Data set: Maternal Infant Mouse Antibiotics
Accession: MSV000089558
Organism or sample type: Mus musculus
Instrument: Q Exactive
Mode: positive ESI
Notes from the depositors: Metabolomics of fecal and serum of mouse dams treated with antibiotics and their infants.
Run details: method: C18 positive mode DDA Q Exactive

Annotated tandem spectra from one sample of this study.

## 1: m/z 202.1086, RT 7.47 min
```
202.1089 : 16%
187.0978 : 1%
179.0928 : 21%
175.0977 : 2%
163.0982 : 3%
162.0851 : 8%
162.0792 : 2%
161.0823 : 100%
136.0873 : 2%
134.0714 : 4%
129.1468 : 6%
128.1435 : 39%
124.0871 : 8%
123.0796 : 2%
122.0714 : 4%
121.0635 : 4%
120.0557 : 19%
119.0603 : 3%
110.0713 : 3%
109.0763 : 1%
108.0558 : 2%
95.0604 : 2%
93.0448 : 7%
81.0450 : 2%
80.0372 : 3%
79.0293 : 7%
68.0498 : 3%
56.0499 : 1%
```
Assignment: Ion formula C10H12N5+; adduct and structure open.
Peak assignments: m/z 79.0293 C4H3N2+; m/z 93.0448 C5H5N2+; m/z 120.0557 C6H6N3+; m/z 124.0871 C6H10N3+; m/z 134.0714 C7H8N3+; m/z 161.0823 C8H9N4+; m/z 202.1089 precursor

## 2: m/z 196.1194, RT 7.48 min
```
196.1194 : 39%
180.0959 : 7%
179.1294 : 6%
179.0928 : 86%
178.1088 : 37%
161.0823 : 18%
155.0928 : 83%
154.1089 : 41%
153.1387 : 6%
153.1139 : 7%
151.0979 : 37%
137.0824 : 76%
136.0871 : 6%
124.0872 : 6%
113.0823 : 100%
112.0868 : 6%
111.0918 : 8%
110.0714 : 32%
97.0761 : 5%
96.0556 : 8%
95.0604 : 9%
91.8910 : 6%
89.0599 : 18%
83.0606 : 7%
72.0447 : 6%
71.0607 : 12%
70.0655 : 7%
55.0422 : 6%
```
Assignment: Ion formula C8H14N5O+; adduct and structure open.
Peak assignments: m/z 70.0655 C4H8N+; m/z 71.0607 C3H7N2+; m/z 72.0447 C3H6NO+; m/z 83.0606 C4H7N2+; m/z 95.0604 C5H7N2+; m/z 96.0556 C4H6N3+; m/z 97.0761 C5H9N2+; m/z 110.0714 C5H8N3+; m/z 111.0918 C6H11N2+; m/z 112.0868 C5H10N3+; m/z 113.0823 C4H9N4+; m/z 124.0872 C6H10N3+; m/z 136.0871 C7H10N3+; m/z 137.0824 C6H9N4+; m/z 151.0979 C7H11N4+; m/z 153.1139 C7H13N4+; m/z 154.1089 C6H12N5+; m/z 155.0928 C6H11N4O+; m/z 161.0823 C8H9N4+; m/z 178.1088 C8H12N5+; m/z 179.0928 C8H11N4O+; m/z 196.1194 precursor

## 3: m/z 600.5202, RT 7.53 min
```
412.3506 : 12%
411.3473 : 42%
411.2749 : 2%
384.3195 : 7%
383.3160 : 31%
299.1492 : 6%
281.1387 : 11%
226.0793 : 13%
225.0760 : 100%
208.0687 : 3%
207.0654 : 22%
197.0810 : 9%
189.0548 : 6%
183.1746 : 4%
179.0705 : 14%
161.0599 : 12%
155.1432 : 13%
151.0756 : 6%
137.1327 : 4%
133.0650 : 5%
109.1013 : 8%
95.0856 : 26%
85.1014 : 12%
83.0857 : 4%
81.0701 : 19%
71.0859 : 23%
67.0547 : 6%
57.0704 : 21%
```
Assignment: triacylglycerol; TG 32:0; C35H66O6; [M+NH4]+.
Peak assignments: m/z 57.0704 C4H9+; m/z 67.0547 C5H7+; m/z 71.0859 C5H11+; m/z 81.0701 C6H9+; m/z 85.1014 C6H13+; m/z 95.0856 C7H11+; m/z 109.1013 C8H13+; m/z 133.0650 C9H9O+; m/z 151.0756 C9H11O2+; m/z 155.1432 C10H19O+; m/z 161.0599 C10H9O2+; m/z 179.0705 C10H11O3+; m/z 183.1746 C12H23O+; m/z 197.0810 C10H13O4+; m/z 383.3160 C23H43O4+; m/z 411.3473 C25H47O4+

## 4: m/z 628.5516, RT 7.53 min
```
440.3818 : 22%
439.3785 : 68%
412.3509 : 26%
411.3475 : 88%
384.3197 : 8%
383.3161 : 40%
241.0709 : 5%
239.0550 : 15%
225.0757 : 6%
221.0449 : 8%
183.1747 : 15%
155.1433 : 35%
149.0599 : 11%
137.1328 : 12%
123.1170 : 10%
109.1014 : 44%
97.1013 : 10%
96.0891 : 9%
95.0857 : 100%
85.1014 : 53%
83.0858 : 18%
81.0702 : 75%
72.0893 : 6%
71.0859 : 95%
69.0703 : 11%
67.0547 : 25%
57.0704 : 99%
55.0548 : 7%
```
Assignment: Level 3: TG 34:0 | C37H70O6 | [M+NH4]+.
Peak assignments: m/z 55.0548 C4H7+; m/z 57.0704 C4H9+; m/z 67.0547 C5H7+; m/z 69.0703 C5H9+; m/z 71.0859 C5H11+; m/z 81.0702 C6H9+; m/z 83.0858 C6H11+; m/z 85.1014 C6H13+; m/z 95.0857 C7H11+; m/z 97.1013 C7H13+; m/z 109.1014 C8H13+; m/z 123.1170 C9H15+; m/z 137.1328 C10H17+; m/z 149.0599 C9H9O2+; m/z 155.1433 C10H19O+; m/z 183.1747 C12H23O+; m/z 383.3161 C23H43O4+; m/z 411.3475 C25H47O4+; m/z 439.3785 C27H51O4+

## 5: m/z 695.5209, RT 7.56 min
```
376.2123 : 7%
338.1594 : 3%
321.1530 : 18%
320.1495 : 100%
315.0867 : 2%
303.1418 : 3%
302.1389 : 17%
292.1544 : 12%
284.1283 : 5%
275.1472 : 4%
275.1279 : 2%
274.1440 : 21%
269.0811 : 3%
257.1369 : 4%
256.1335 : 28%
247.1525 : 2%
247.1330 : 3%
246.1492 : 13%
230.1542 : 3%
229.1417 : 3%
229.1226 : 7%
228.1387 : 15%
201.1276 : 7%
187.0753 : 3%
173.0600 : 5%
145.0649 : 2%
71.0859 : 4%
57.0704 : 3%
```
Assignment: Unassigned.

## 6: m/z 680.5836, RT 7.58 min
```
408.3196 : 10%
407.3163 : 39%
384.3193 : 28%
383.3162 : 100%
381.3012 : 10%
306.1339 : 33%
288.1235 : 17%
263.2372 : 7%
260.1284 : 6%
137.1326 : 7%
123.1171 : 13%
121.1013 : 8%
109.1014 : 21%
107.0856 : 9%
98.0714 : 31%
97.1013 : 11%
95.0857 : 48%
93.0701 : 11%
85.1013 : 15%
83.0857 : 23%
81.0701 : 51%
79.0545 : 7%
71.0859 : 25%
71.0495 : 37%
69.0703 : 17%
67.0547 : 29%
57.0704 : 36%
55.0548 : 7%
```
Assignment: C41H78NO6+; most likely C41H74O6 as [M+NH4]+. No structure assigned. Likely class: Glycerolipids.
Peak assignments: m/z 55.0548 C4H7+; m/z 57.0704 C4H9+; m/z 67.0547 C5H7+; m/z 69.0703 C5H9+; m/z 71.0495 C4H7O+; m/z 71.0859 C5H11+; m/z 79.0545 C6H7+; m/z 81.0701 C6H9+; m/z 83.0857 C6H11+; m/z 85.1013 C6H13+; m/z 93.0701 C7H9+; m/z 95.0857 C7H11+; m/z 97.1013 C7H13+; m/z 107.0856 C8H11+; m/z 109.1014 C8H13+; m/z 121.1013 C9H13+; m/z 123.1171 C9H15+; m/z 137.1326 C10H17+; m/z 260.1284 C15H18NO3+; m/z 263.2372 C18H31O+; m/z 381.3012 C23H41O4+; m/z 383.3162 C23H43O4+; m/z 407.3163 C25H43O4+

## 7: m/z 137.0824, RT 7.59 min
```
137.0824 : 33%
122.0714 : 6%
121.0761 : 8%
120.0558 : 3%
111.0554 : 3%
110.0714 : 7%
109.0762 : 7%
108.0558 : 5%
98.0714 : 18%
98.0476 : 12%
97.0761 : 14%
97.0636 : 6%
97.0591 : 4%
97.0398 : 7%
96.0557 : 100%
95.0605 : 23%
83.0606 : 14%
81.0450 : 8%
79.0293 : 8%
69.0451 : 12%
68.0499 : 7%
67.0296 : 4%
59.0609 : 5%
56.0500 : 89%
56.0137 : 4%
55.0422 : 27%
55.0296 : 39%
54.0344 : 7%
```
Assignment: Ion formula C6H9N4+; adduct and structure open.
Peak assignments: m/z 54.0344 C3H4N+; m/z 55.0296 C2H3N2+; m/z 56.0500 C3H6N+; m/z 59.0609 C2H7N2+; m/z 68.0499 C4H6N+; m/z 69.0451 C3H5N2+; m/z 79.0293 C4H3N2+; m/z 81.0450 C4H5N2+; m/z 83.0606 C4H7N2+; m/z 95.0605 C5H7N2+; m/z 96.0557 C4H6N3+; m/z 97.0761 C5H9N2+; m/z 98.0714 C4H8N3+; m/z 108.0558 C5H6N3+; m/z 110.0714 C5H8N3+; m/z 137.0824 precursor

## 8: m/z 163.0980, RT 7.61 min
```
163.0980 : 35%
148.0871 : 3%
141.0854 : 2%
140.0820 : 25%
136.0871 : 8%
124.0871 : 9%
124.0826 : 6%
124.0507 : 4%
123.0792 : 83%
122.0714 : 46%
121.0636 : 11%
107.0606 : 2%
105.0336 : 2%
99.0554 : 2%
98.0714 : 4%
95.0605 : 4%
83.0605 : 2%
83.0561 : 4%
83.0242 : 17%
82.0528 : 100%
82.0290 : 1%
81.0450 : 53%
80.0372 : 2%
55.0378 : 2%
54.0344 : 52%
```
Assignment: Ion formula C8H11N4+; adduct and structure open.
Peak assignments: m/z 54.0344 C3H4N+; m/z 81.0450 C4H5N2+; m/z 98.0714 C4H8N3+; m/z 121.0636 C6H7N3+•; m/z 122.0714 C6H8N3+; m/z 123.0792 C6H9N3+•; m/z 124.0871 C6H10N3+; m/z 136.0871 C7H10N3+; m/z 163.0980 precursor

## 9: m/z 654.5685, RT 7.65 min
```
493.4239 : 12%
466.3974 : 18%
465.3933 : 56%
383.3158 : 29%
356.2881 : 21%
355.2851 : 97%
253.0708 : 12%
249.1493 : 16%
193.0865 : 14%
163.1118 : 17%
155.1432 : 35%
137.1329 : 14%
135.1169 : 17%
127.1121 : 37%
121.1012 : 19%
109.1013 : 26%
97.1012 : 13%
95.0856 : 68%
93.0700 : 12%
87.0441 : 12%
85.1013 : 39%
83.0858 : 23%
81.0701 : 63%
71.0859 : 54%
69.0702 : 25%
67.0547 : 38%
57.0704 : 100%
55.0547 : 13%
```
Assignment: Level 3: TG 36:1 | C39H72O6 | [M+NH4]+.
Peak assignments: m/z 55.0547 C4H7+; m/z 57.0704 C4H9+; m/z 67.0547 C5H7+; m/z 69.0702 C5H9+; m/z 71.0859 C5H11+; m/z 81.0701 C6H9+; m/z 83.0858 C6H11+; m/z 85.1013 C6H13+; m/z 87.0441 C4H7O2+; m/z 93.0700 C7H9+; m/z 95.0856 C7H11+; m/z 97.1012 C7H13+; m/z 109.1013 C8H13+; m/z 121.1012 C9H13+; m/z 127.1121 C8H15O+; m/z 135.1169 C10H15+; m/z 137.1329 C10H17+; m/z 155.1432 C10H19O+; m/z 163.1118 C11H15O+; m/z 193.0865 C11H13O3+; m/z 249.1493 C15H21O3+; m/z 355.2851 C21H39O4+; m/z 383.3158 C23H43O4+; m/z 465.3933 C29H53O4+

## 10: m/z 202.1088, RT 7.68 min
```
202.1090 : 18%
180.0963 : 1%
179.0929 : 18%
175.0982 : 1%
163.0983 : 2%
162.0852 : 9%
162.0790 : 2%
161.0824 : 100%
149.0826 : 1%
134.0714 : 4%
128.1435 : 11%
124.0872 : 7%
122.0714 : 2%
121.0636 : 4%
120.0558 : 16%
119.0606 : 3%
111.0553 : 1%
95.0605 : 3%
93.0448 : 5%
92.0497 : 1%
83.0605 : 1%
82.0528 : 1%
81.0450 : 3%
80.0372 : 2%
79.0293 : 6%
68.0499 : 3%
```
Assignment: Ion formula C10H12N5+; adduct and structure open.
Peak assignments: m/z 79.0293 C4H3N2+; m/z 93.0448 C5H5N2+; m/z 120.0558 C6H6N3+; m/z 124.0872 C6H10N3+; m/z 161.0824 C8H9N4+; m/z 202.1090 precursor

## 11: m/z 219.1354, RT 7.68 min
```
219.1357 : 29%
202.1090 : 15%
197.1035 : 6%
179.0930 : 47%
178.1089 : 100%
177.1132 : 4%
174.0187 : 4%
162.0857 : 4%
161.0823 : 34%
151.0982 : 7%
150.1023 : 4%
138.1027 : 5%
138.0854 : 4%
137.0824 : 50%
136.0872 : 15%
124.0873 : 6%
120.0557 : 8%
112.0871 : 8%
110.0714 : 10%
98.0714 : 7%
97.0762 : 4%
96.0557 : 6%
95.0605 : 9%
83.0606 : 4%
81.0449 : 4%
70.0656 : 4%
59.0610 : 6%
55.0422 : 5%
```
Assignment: Ion formula C10H15N6+; adduct and structure open.
Peak assignments: m/z 59.0610 C2H7N2+; m/z 70.0656 C4H8N+; m/z 81.0449 C4H5N2+; m/z 83.0606 C4H7N2+; m/z 95.0605 C5H7N2+; m/z 96.0557 C4H6N3+; m/z 97.0762 C5H9N2+; m/z 98.0714 C4H8N3+; m/z 110.0714 C5H8N3+; m/z 112.0871 C5H10N3+; m/z 120.0557 C6H6N3+; m/z 124.0873 C6H10N3+; m/z 136.0872 C7H10N3+; m/z 137.0824 C6H9N4+; m/z 138.1027 C7H12N3+; m/z 150.1023 C8H12N3+; m/z 151.0982 C7H11N4+; m/z 161.0823 C8H9N4+; m/z 178.1089 C8H12N5+; m/z 202.1090 C10H12N5+; m/z 219.1357 precursor

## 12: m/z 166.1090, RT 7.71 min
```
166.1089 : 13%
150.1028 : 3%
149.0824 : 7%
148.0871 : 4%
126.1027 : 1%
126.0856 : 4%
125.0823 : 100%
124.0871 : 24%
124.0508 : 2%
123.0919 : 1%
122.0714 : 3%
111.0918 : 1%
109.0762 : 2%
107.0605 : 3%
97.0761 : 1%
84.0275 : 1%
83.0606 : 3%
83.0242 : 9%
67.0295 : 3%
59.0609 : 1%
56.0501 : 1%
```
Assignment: Ion formula C7H12N5+; adduct and structure open.
Peak assignments: m/z 124.0871 C6H10N3+; m/z 125.0823 C5H9N4+; m/z 149.0824 C7H9N4+; m/z 166.1089 precursor

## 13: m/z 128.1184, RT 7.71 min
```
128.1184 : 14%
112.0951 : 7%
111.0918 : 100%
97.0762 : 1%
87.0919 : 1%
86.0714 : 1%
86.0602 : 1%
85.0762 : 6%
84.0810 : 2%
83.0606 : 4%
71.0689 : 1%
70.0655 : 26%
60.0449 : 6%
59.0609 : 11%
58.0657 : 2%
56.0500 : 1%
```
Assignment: Ion formula C6H14N3+; adduct and structure open.
Possible structures for C6H13N3 [M+H]+ (probability): 2-(2-methyl-4,5-dihydroimidazol-1-yl)ethanamine, CC1=NCCN1CCN 0.10; other 0.90
Peak assignments: m/z 59.0609 C2H7N2+; m/z 70.0655 C4H8N+; m/z 83.0606 C4H7N2+; m/z 85.0762 C4H9N2+; m/z 111.0918 C6H11N2+; m/z 128.1184 precursor

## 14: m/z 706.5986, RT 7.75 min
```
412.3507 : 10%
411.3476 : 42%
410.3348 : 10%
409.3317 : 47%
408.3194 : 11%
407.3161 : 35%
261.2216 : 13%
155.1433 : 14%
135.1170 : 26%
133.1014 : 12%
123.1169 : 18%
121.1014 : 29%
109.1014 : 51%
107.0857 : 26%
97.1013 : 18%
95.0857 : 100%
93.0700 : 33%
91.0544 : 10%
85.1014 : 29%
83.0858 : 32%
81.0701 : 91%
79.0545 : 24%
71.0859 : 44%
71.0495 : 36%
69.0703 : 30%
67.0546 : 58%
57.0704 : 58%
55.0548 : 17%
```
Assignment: C43H80NO6+; most likely C43H76O6 as [M+NH4]+. No structure assigned. Likely class: Glycerolipids.
Peak assignments: m/z 55.0548 C4H7+; m/z 57.0704 C4H9+; m/z 67.0546 C5H7+; m/z 69.0703 C5H9+; m/z 71.0495 C4H7O+; m/z 71.0859 C5H11+; m/z 79.0545 C6H7+; m/z 81.0701 C6H9+; m/z 83.0858 C6H11+; m/z 85.1014 C6H13+; m/z 91.0544 C7H7+; m/z 93.0700 C7H9+; m/z 95.0857 C7H11+; m/z 97.1013 C7H13+; m/z 107.0857 C8H11+; m/z 109.1014 C8H13+; m/z 121.1014 C9H13+; m/z 123.1169 C9H15+; m/z 133.1014 C10H13+; m/z 135.1170 C10H15+; m/z 155.1433 C10H19O+; m/z 261.2216 C18H29O+; m/z 407.3161 C25H43O4+; m/z 409.3317 C25H45O4+; m/z 411.3476 C25H47O4+

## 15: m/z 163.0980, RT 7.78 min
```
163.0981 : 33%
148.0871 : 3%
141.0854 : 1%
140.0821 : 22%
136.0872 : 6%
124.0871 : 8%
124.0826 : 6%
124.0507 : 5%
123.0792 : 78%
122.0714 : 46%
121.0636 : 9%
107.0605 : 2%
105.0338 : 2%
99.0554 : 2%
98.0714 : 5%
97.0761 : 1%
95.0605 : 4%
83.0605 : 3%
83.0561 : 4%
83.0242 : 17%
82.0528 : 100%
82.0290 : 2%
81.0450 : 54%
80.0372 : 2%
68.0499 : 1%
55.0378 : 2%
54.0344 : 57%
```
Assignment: Ion formula C8H11N4+; adduct and structure open.
Peak assignments: m/z 54.0344 C3H4N+; m/z 81.0450 C4H5N2+; m/z 98.0714 C4H8N3+; m/z 122.0714 C6H8N3+; m/z 123.0792 C6H9N3+•; m/z 124.0871 C6H10N3+; m/z 136.0872 C7H10N3+; m/z 163.0981 precursor

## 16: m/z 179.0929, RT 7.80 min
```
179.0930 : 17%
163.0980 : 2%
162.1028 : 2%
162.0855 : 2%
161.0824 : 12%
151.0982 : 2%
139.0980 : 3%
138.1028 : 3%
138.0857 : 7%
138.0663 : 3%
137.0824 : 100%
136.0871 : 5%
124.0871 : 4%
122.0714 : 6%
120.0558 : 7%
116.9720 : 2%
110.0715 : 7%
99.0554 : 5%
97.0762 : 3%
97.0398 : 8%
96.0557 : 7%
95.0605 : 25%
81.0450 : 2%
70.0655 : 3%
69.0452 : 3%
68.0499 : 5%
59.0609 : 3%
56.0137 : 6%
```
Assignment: Ion formula C8H11N4O+; adduct and structure open.
Peak assignments: m/z 56.0137 C2H2NO+; m/z 68.0499 C4H6N+; m/z 95.0605 C5H7N2+; m/z 96.0557 C4H6N3+; m/z 97.0398 C4H5N2O+; m/z 99.0554 C4H7N2O+; m/z 110.0715 C5H8N3+; m/z 120.0558 C6H6N3+; m/z 122.0714 C6H8N3+; m/z 124.0871 C6H10N3+; m/z 136.0871 C7H10N3+; m/z 137.0824 C6H9N4+; m/z 161.0824 C8H9N4+; m/z 179.0930 precursor

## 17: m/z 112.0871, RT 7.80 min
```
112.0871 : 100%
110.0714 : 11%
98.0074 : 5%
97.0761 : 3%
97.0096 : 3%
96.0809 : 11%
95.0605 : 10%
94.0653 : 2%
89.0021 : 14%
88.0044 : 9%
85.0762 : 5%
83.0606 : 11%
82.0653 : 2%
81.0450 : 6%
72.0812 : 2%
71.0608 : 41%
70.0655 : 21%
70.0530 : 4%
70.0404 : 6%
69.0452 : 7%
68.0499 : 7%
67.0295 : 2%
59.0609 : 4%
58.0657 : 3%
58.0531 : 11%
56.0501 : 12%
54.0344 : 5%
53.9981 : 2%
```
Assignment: Ion formula C5H10N3+; adduct and structure open.
Peak assignments: m/z 54.0344 C3H4N+; m/z 56.0501 C3H6N+; m/z 58.0657 C3H8N+; m/z 59.0609 C2H7N2+; m/z 67.0295 C3H3N2+; m/z 68.0499 C4H6N+; m/z 69.0452 C3H5N2+; m/z 70.0655 C4H8N+; m/z 71.0608 C3H7N2+; m/z 72.0812 C4H10N+; m/z 81.0450 C4H5N2+; m/z 83.0606 C4H7N2+; m/z 85.0762 C4H9N2+; m/z 95.0605 C5H7N2+; m/z 112.0871 precursor

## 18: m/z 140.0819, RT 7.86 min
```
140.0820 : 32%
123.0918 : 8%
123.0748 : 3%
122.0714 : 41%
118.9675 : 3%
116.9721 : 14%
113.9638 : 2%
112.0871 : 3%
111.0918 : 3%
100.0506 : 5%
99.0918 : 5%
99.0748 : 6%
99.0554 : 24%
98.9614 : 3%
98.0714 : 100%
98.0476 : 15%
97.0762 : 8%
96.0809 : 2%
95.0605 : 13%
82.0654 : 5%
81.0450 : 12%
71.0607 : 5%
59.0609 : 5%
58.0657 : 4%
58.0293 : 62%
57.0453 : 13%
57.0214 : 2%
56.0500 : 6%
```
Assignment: C6H10N3O+; most likely C6H9N3O as [M+H]+. No structure assigned.
Peak assignments: m/z 56.0500 C3H6N+; m/z 57.0453 C2H5N2+; m/z 58.0293 C2H4NO+; m/z 59.0609 C2H7N2+; m/z 71.0607 C3H7N2+; m/z 81.0450 C4H5N2+; m/z 82.0654 C5H8N+; m/z 95.0605 C5H7N2+; m/z 97.0762 C5H9N2+; m/z 98.0714 C4H8N3+; m/z 99.0554 C4H7N2O+; m/z 100.0506 C3H6N3O+; m/z 122.0714 C6H8N3+; m/z 140.0820 precursor

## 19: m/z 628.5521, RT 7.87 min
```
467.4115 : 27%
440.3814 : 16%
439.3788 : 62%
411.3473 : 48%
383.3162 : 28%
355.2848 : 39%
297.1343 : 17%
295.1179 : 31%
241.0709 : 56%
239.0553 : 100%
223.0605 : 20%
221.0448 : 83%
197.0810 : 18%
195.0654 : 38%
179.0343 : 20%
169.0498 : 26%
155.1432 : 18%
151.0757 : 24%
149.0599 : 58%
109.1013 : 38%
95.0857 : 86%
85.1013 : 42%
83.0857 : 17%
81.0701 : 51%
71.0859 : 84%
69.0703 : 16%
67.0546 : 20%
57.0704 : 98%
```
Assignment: [M+NH4]+ of TG 34:0, C37H70O6 (rule-based lipid annotation).
Peak assignments: m/z 57.0704 C4H9+; m/z 67.0546 C5H7+; m/z 69.0703 C5H9+; m/z 71.0859 C5H11+; m/z 81.0701 C6H9+; m/z 83.0857 C6H11+; m/z 85.1013 C6H13+; m/z 95.0857 C7H11+; m/z 109.1013 C8H13+; m/z 149.0599 C9H9O2+; m/z 151.0757 C9H11O2+; m/z 155.1432 C10H19O+; m/z 169.0498 C8H9O4+; m/z 195.0654 C10H11O4+; m/z 197.0810 C10H13O4+; m/z 355.2848 C21H39O4+; m/z 383.3162 C23H43O4+; m/z 411.3473 C25H47O4+; m/z 439.3788 C27H51O4+; m/z 467.4115 C29H55O4+

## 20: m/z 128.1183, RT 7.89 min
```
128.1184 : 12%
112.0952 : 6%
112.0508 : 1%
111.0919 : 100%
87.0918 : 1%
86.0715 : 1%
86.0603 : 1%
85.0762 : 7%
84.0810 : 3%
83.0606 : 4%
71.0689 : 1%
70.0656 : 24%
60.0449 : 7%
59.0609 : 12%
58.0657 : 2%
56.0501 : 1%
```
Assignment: Ion formula C6H14N3+; adduct and structure open.
Possible structures for C6H13N3 [M+H]+ (probability): 2-(2-methyl-4,5-dihydroimidazol-1-yl)ethanamine, CC1=NCCN1CCN 0.10; other 0.90
Peak assignments: m/z 59.0609 C2H7N2+; m/z 70.0656 C4H8N+; m/z 85.0762 C4H9N2+; m/z 111.0919 C6H11N2+; m/z 128.1184 precursor

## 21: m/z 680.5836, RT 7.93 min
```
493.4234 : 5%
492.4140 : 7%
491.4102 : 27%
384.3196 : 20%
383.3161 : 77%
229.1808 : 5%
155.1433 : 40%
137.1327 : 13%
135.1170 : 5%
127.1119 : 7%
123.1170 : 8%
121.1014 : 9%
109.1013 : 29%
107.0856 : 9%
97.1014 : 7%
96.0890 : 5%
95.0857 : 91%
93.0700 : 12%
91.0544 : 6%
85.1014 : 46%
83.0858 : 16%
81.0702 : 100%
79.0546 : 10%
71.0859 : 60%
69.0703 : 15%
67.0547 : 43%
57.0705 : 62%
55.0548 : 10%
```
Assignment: [M+NH4]+ of TG 38:2, C41H74O6 (rule-based lipid annotation).
Peak assignments: m/z 55.0548 C4H7+; m/z 57.0705 C4H9+; m/z 67.0547 C5H7+; m/z 69.0703 C5H9+; m/z 71.0859 C5H11+; m/z 79.0546 C6H7+; m/z 81.0702 C6H9+; m/z 83.0858 C6H11+; m/z 85.1014 C6H13+; m/z 91.0544 C7H7+; m/z 93.0700 C7H9+; m/z 95.0857 C7H11+; m/z 97.1014 C7H13+; m/z 107.0856 C8H11+; m/z 109.1013 C8H13+; m/z 121.1014 C9H13+; m/z 123.1170 C9H15+; m/z 127.1119 C8H15O+; m/z 135.1170 C10H15+; m/z 137.1327 C10H17+; m/z 155.1433 C10H19O+; m/z 229.1808 C13H25O3+; m/z 383.3161 C23H43O4+; m/z 491.4102 C31H55O4+

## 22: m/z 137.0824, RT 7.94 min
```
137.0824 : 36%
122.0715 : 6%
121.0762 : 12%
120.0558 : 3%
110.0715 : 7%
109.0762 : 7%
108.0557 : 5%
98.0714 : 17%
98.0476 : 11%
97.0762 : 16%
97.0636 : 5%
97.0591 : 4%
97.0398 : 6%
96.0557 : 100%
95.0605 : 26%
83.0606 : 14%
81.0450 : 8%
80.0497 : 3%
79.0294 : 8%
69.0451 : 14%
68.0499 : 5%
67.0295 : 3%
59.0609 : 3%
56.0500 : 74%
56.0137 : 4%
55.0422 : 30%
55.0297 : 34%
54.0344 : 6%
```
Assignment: Ion formula C6H9N4+; adduct and structure open.
Peak assignments: m/z 54.0344 C3H4N+; m/z 55.0297 C2H3N2+; m/z 56.0500 C3H6N+; m/z 68.0499 C4H6N+; m/z 69.0451 C3H5N2+; m/z 79.0294 C4H3N2+; m/z 81.0450 C4H5N2+; m/z 83.0606 C4H7N2+; m/z 95.0605 C5H7N2+; m/z 96.0557 C4H6N3+; m/z 97.0762 C5H9N2+; m/z 98.0714 C4H8N3+; m/z 108.0557 C5H6N3+; m/z 110.0715 C5H8N3+; m/z 137.0824 precursor
